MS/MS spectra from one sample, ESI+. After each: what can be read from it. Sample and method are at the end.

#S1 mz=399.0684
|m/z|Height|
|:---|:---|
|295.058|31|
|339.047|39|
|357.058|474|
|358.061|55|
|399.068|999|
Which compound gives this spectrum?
C18H16NaO9+; most likely C18H16O9 as [M+Na]+. No structure assigned. Elutes at 4.1 min.
Peak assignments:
295.058 C15H12NaO5+
339.047 C16H12NaO7+ (C2H4O2 lost)
357.058 C16H14NaO8+ (C2H2O lost)
399.068 precursor

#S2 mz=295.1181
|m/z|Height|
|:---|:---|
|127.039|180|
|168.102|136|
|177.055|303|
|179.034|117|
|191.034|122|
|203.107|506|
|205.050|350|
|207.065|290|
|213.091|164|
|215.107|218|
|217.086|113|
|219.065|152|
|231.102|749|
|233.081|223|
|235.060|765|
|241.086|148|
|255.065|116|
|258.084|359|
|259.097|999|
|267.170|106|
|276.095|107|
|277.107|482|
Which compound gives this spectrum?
[M+H]+ of C15H18O6. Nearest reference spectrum 3-(2,4-dihydroxypentyl)-8-hydroxy-6-methoxyisochromen-1-one, O=c1oc(CC(O)CC(C)O)cc2cc(OC)cc(O)c12; the fit is partial, so an isomer is as likely. Elutes at 4.2 min.
Peak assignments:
177.055 C10H9O3+
179.034 C9H7O4+
191.034 C10H7O4+
203.107 C13H15O2+ (C2H4O4 lost)
205.050 C11H9O4+ (C4H10O2 lost)
207.065 C11H11O4+ (C4H8O2 lost)
213.091 C14H13O2+ (CH6O4 lost)
215.107 C14H15O2+ (CH4O4 lost)
217.086 C13H13O3+ (C2H6O3 lost)
219.065 C12H11O4+ (C3H8O2 lost)
231.102 C14H15O3+ (CH2O2 + H2O lost)
233.081 C13H13O4+ (C2H6O2 lost)
235.060 C12H11O5+ (C3H8O lost)
241.086 C15H13O3+ (3 H2O lost)
259.097 C15H15O4+ (2 H2O lost)
277.107 C15H17O5+ (H2O lost)

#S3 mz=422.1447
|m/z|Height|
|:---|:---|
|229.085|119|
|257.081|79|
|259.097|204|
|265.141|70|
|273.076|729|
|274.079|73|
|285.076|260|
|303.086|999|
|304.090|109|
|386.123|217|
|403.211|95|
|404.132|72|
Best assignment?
C20H24NO9+; most likely C20H23NO9 as [M+H]+. No structure assigned. Class: Benzene and substituted derivatives. Elutes at 4.2 min.
Peak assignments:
229.085 C14H13O3+
257.081 C15H13O4+
259.097 C15H15O4+
273.076 C15H13O5+
285.076 C16H13O5+
303.086 C16H15O6+
386.123 C20H20NO7+ (2 H2O lost)
Possible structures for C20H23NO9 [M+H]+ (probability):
COc1cc(O)c(Oc2cc(C)cc(O)c2C(=O)NC(C(=O)O)C(C)O)c(CO)c1 (in silico) 0.12
none of these 0.88

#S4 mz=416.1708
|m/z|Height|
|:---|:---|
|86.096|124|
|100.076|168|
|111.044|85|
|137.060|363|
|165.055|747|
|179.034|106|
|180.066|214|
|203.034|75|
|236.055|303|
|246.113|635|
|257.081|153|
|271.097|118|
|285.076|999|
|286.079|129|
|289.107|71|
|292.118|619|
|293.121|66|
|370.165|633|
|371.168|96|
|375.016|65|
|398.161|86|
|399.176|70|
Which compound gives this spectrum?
C22H26NO7+; most likely C22H25NO7 as [M+H]+. No structure assigned. Elutes at 4.3 min.
Peak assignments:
86.096 C5H12N+
100.076 C5H10NO+
111.044 C6H7O2+
137.060 C8H9O2+
165.055 C9H9O3+
179.034 C9H7O4+
180.066 C9H10NO3+
203.034 C11H7O4+
236.055 C11H10NO5+
246.113 C14H16NO3+
257.081 C15H13O4+
271.097 C16H15O4+
285.076 C16H13O5+
289.107 C16H17O5+
292.118 C15H18NO5+
370.165 C21H24NO5+ (CH2O2 lost)
398.161 C22H24NO6+ (H2O lost)

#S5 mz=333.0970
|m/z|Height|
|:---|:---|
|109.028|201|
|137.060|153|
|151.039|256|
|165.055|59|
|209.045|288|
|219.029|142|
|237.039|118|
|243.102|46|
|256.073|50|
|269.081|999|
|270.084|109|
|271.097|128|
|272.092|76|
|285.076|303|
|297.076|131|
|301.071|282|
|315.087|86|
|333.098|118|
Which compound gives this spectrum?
Ion formula C17H17O7+; adduct and structure open. Elutes at 4.3 min.
Peak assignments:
109.028 C6H5O2+
137.060 C8H9O2+
151.039 C8H7O3+
165.055 C9H9O3+
209.045 C10H9O5+
219.029 C11H7O5+
237.039 C11H9O6+ (C6H8O lost)
243.102 C15H15O3+ (C2H2O4 lost)
269.081 C16H13O4+ (CH2O2 + H2O lost)
271.097 C16H15O4+ (CH2O3 lost)
285.076 C16H13O5+ (CH4O2 lost)
297.076 C17H13O5+ (2 H2O lost)
301.071 C16H13O6+ (CH4O lost)
315.087 C17H15O6+ (H2O lost)
333.098 precursor

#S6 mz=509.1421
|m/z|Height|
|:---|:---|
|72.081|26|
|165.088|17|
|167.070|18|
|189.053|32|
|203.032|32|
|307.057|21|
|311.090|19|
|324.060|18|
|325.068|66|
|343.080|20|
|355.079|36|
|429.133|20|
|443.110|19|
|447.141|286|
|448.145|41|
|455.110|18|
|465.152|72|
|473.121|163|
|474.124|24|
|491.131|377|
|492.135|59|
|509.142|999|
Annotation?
C25H26NaO10+; most likely C25H26O10 as [M+Na]+. No structure assigned. Elutes at 4.3 min.
Peak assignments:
165.088 C8H14NaO2+
167.070 C9H11O3+
189.053 C9H10NaO3+
203.032 C9H8NaO4+
307.057 C16H12NaO5+
311.090 C16H16NaO5+
325.068 C16H14NaO6+
343.080 C16H16NaO7+
355.079 C17H16NaO7+
447.141 C24H24NaO7+ (CH2O3 lost)
465.152 C24H26NaO8+ (CO2 lost)
491.131 C25H24NaO9+ (H2O lost)
509.142 precursor

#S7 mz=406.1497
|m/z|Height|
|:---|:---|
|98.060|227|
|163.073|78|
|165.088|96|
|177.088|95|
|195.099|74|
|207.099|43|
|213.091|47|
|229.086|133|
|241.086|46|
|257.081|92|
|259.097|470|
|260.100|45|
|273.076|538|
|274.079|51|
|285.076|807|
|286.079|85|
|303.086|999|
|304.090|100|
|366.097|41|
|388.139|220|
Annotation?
C20H24NO8+; most likely C20H23NO8 as [M+H]+. No structure assigned. Elutes at 4.3 min.
Peak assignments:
98.060 C5H8NO+
213.091 C14H13O2+
229.086 C14H13O3+
241.086 C15H13O3+
257.081 C15H13O4+
259.097 C15H15O4+
273.076 C15H13O5+
285.076 C16H13O5+
303.086 C16H15O6+
388.139 C20H22NO7+ (H2O lost)
Possible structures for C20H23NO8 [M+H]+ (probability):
COc1cc(O)c(Oc2cc(C)cc(O)c2C(=O)NCCCC(=O)O)c(CO)c1 (in silico) 0.18
none of these 0.82

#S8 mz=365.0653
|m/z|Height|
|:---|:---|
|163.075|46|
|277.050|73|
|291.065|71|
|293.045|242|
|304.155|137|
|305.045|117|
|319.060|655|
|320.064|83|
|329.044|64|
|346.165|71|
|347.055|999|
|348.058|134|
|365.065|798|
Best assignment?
C20H13O7+; most likely C20H12O7 as [M+H]+. No structure assigned. Elutes at 4.3 min.
Peak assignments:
277.050 C17H9O4+ (C3H4O3 lost)
291.065 C18H11O4+ (C2H2O3 lost)
293.045 C17H9O5+ (C3H4O2 lost)
319.060 C19H11O5+ (CH2O2 lost)
347.055 C20H11O6+ (H2O lost)
365.065 precursor

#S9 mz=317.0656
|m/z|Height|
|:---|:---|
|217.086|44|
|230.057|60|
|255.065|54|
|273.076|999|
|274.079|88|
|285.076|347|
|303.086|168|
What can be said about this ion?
Ion formula C16H13O7+; adduct and structure open. Elutes at 4.4 min.
Peak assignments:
217.086 C13H13O3+ (C3O4 lost)
255.065 C15H11O4+ (CH2O3 lost)
273.076 C15H13O5+ (CO2 lost)

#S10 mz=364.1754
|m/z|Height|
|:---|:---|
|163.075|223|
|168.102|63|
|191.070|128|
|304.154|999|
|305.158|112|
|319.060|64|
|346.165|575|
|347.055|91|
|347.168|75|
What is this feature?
C19H26NO6+; most likely C19H25NO6 as [M+H]+. No structure assigned. Elutes at 4.4 min.
Peak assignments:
163.075 C10H11O2+
168.102 C9H14NO2+
191.070 C11H11O3+
304.154 C17H22NO4+ (C2H4O2 lost)
346.165 C19H24NO5+ (H2O lost)

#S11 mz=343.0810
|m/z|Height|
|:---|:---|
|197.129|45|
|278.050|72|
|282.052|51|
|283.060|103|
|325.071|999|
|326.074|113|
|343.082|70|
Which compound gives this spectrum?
Ion formula C18H15O7+; adduct and structure open. Elutes at 4.4 min.
Peak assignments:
283.060 C16H11O5+ (C2H4O2 lost)
325.071 C18H13O6+ (H2O lost)
343.082 precursor

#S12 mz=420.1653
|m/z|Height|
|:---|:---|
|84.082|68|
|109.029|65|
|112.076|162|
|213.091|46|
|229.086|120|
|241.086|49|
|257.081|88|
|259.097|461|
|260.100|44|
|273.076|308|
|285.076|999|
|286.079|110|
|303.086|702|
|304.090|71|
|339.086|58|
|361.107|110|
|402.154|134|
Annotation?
C21H26NO8+; most likely C21H25NO8 as [M+H]+. No structure assigned. Elutes at 4.4 min.
Peak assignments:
84.082 C5H10N+
109.029 C6H5O2+
112.076 C6H10NO+
213.091 C14H13O2+
229.086 C14H13O3+
241.086 C15H13O3+
257.081 C15H13O4+
259.097 C15H15O4+
273.076 C15H13O5+
285.076 C16H13O5+
303.086 C16H15O6+
339.086 C19H15O6+ (C2H11NO2 lost)
402.154 C21H24NO7+ (H2O lost)
Possible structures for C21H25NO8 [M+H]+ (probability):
COc1cc(O)c(Oc2cc(C)cc(O)c2C(=O)NC(C(=O)O)C(C)C)c(CO)c1 (in silico) 0.16
none of these 0.84

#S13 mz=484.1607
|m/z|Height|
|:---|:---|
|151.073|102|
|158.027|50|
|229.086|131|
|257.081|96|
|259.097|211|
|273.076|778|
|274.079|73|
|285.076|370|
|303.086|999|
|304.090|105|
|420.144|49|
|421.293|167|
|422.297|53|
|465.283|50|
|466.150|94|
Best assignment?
Ion formula C25H26NO9+; adduct and structure open. Elutes at 4.5 min.
Peak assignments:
229.086 C14H13O3+
257.081 C15H13O4+
259.097 C15H15O4+
273.076 C15H13O5+
285.076 C16H13O5+
303.086 C16H15O6+
420.144 C24H22NO6+ (CH2O2 + H2O lost)
466.150 C25H24NO8+ (H2O lost)

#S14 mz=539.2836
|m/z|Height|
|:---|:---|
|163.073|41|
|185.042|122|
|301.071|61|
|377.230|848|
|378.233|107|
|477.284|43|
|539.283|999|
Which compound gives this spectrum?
C26H44NaO10+; most likely C26H44O10 as [M+Na]+. No structure assigned. Elutes at 4.5 min.
Peak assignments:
163.073 C8H12NaO2+
185.042 C6H10NaO5+
377.230 C20H34NaO5+
539.283 precursor
Possible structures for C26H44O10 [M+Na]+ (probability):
CC(O)(CC(=O)O)CC(=O)OCC1=CC(O)C2(C)CCC(C(C)(C)O)C2CC(O)C(C)(O)C(O)CC1 (in silico) 0.11
none of these 0.89

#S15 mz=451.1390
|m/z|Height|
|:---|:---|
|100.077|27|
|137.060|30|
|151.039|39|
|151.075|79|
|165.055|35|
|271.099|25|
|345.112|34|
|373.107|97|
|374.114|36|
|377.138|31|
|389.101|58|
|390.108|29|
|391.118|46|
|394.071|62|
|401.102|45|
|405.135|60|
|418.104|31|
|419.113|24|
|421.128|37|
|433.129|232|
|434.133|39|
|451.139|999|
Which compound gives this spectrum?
Tentative composition C25H23O8+. Elutes at 4.5 min.
Peak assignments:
137.060 C8H9O2+
151.039 C8H7O3+
151.075 C9H11O2+
165.055 C9H9O3+
345.112 C22H17O4+
373.107 C23H17O5+ (C2H6O3 lost)
374.114 C23H18O5+•
377.138 C23H21O5+ (C2H2O3 lost)
389.101 C23H17O6+ (C2H6O2 lost)
391.118 C23H19O6+ (C2H4O2 lost)
401.102 C24H17O6+ (CH6O2 lost)
418.104 C24H18O7+•
419.113 C24H19O7+ (CH4O lost)
421.128 C24H21O7+ (CH2O lost)
433.129 C25H21O7+ (H2O lost)
451.139 precursor

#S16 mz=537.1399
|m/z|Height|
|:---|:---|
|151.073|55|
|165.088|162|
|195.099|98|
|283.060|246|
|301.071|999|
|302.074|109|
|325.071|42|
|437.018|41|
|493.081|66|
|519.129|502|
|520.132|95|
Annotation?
C19H19F2N10O7+ fits the precursor and fragments; [M+H]+ of C19H18F2N10O7. Structure not assigned. Elutes at 4.6 min.
Peak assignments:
165.088 C6H9N6+
519.129 C19H17F2N10O6+ (H2O lost)

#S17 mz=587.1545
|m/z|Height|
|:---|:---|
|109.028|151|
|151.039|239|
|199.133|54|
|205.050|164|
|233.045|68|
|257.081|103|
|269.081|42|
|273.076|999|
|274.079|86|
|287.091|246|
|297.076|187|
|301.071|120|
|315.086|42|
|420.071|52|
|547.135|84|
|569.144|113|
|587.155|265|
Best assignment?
C32H27O11+; most likely C32H26O11 as [M+H]+. No structure assigned. Elutes at 4.6 min.
Peak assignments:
109.028 C6H5O2+
151.039 C8H7O3+
205.050 C11H9O4+
233.045 C12H9O5+
257.081 C15H13O4+
269.081 C16H13O4+
273.076 C15H13O5+
287.091 C16H15O5+
297.076 C17H13O5+
301.071 C16H13O6+
315.086 C17H15O6+
569.144 C32H25O10+ (H2O lost)
587.155 precursor
Possible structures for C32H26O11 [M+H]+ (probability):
ascomlactone A, COc1cc(O)c2c(c1)C(O)C(c1cc(OC)cc3oc4cc(C)cc(O)c4c(=O)c13)OC(=O)c1c(O)cc(C)cc1O2 0.44
Ascomindone A, COc1cc(O)c(Oc2cc(C)cc(O)c2C(=O)O)c(C2=C(c3c(O)cc(C)cc3O)c3c(O)cc(OC)cc3C2=O)c1 0.04
none of these 0.52

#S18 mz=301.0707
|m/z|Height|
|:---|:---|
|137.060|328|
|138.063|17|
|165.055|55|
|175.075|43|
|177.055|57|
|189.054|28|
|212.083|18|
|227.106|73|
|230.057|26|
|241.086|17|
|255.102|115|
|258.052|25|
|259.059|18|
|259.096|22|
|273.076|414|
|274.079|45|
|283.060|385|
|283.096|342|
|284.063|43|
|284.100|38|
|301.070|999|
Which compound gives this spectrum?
Ion formula C16H13O6+; adduct and structure open. Elutes at 4.7 min.
Peak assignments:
137.060 C8H9O2+
165.055 C9H9O3+
177.055 C10H9O3+
189.054 C11H9O3+
259.059 C14H11O5+ (C2H2O lost)
273.076 C15H13O5+ (CO lost)
283.060 C16H11O5+ (H2O lost)
301.070 precursor

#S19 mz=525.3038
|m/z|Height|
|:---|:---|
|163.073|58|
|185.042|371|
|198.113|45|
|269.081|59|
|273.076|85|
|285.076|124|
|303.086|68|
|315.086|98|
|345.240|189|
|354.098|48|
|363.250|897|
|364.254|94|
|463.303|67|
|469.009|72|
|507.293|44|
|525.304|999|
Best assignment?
C26H46NaO9+; most likely C26H46O9 as [M+Na]+. No structure assigned. Elutes at 4.7 min.
Peak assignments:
163.073 C8H12NaO2+
185.042 C6H10NaO5+
345.240 C20H34NaO3+
363.250 C20H36NaO4+
463.303 C25H44NaO6+ (CH2O3 lost)
507.293 C26H44NaO8+ (H2O lost)
525.304 precursor

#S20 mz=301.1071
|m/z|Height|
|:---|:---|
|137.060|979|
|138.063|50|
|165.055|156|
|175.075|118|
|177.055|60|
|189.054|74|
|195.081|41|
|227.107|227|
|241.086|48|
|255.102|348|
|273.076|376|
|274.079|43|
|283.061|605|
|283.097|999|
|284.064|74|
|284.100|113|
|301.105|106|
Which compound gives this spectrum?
C17H17O5+; most likely C17H16O5 as [M+H]+. No structure assigned. Elutes at 4.7 min.
Peak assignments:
137.060 C8H9O2+
165.055 C9H9O3+
175.075 C11H11O2+
177.055 C10H9O3+
189.054 C11H9O3+
195.081 C14H11O+
227.107 C15H15O2+ (C2H2O3 lost)
241.086 C15H13O3+ (C2H4O2 lost)
255.102 C16H15O3+ (CH2O2 lost)
273.076 C15H13O5+ (C2H4 lost)
283.097 C17H15O4+ (H2O lost)
301.105 precursor
Possible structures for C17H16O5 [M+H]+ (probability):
Variabilin, COc1ccc2c(c1)OCC1(O)c3ccc(OC)cc3OC21 0.21
none of these 0.79

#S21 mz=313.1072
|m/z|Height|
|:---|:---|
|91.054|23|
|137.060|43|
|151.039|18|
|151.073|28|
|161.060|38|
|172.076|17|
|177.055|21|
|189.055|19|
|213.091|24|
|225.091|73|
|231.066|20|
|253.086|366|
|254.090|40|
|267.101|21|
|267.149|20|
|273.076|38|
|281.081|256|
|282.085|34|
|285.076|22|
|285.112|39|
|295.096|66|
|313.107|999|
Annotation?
Ion formula C18H17O5+; adduct and structure open. Elutes at 4.7 min.
Peak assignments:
91.054 C7H7+
137.060 C8H9O2+
151.039 C8H7O3+
161.060 C10H9O2+
177.055 C10H9O3+
189.055 C11H9O3+
213.091 C14H13O2+
225.091 C15H13O2+ (C3H4O3 lost)
231.066 C13H11O4+ (C5H6O lost)
253.086 C16H13O3+ (C2H4O2 lost)
267.101 C17H15O3+ (CH2O2 lost)
273.076 C15H13O5+ (C3H4 lost)
281.081 C17H13O4+ (CH4O lost)
285.076 C16H13O5+ (C2H4 lost)
285.112 C17H17O4+ (CO lost)
295.096 C18H15O4+ (H2O lost)
313.107 precursor

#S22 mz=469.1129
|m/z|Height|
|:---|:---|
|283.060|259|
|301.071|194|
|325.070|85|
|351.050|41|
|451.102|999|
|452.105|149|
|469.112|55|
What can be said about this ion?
Ion formula C24H21O10+; adduct and structure open. Elutes at 4.7 min.
Peak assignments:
283.060 C16H11O5+
301.071 C16H13O6+
325.070 C18H13O6+
351.050 C19H11O7+
451.102 C24H19O9+ (H2O lost)
469.112 precursor

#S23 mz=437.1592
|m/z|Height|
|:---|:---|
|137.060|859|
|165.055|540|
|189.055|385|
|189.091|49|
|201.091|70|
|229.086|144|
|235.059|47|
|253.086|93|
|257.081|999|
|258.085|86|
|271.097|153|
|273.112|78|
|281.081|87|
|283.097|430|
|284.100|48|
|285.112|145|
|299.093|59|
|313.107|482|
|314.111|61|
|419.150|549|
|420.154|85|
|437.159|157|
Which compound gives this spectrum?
Ion formula C25H25O7+; adduct and structure open. Elutes at 4.7 min.
Peak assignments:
137.060 C8H9O2+
165.055 C9H9O3+
189.055 C11H9O3+
189.091 C12H13O2+
201.091 C13H13O2+
229.086 C14H13O3+
235.059 C12H11O5+
253.086 C16H13O3+
257.081 C15H13O4+
271.097 C16H15O4+
273.112 C16H17O4+
281.081 C17H13O4+
283.097 C17H15O4+
285.112 C17H17O4+
313.107 C18H17O5+
419.150 C25H23O6+ (H2O lost)
437.159 precursor

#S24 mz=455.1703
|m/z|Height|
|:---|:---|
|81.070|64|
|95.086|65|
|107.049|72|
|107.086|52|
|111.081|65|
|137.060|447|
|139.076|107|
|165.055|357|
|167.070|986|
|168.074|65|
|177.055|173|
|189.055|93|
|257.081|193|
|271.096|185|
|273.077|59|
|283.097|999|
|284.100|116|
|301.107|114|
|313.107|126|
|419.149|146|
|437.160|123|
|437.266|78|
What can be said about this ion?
Tentative composition C25H27O8+. Elutes at 4.7 min.
Peak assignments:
81.070 C6H9+
95.086 C7H11+
107.049 C7H7O+
107.086 C8H11+
111.081 C7H11O+
137.060 C8H9O2+
139.076 C8H11O2+
165.055 C9H9O3+
167.070 C9H11O3+
177.055 C10H9O3+
189.055 C11H9O3+
257.081 C15H13O4+
271.096 C16H15O4+
283.097 C17H15O4+
301.107 C17H17O5+
313.107 C18H17O5+
419.149 C25H23O6+ (2 H2O lost)
437.160 C25H25O7+ (H2O lost)

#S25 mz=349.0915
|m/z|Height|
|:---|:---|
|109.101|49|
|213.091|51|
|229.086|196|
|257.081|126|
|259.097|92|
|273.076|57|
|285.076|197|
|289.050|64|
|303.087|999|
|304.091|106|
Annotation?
C17H17O8+; most likely C17H16O8 as [M+H]+. No structure assigned. Elutes at 4.7 min.
Peak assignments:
213.091 C14H13O2+
229.086 C14H13O3+
257.081 C15H13O4+ (C2H4O4 lost)
259.097 C15H15O4+ (C2H2O4 lost)
273.076 C15H13O5+ (C2H4O3 lost)
285.076 C16H13O5+ (CH2O2 + H2O lost)
303.087 C16H15O6+ (CH2O2 lost)

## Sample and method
Species: Alternaria
Mass spectrometer: Q Exactive
Study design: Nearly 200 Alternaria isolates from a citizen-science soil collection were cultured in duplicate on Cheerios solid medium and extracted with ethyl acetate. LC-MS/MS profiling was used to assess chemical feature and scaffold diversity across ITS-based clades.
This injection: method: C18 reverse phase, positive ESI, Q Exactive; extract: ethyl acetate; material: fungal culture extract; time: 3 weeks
Project: Chemical and Genetic Fungal Diversity
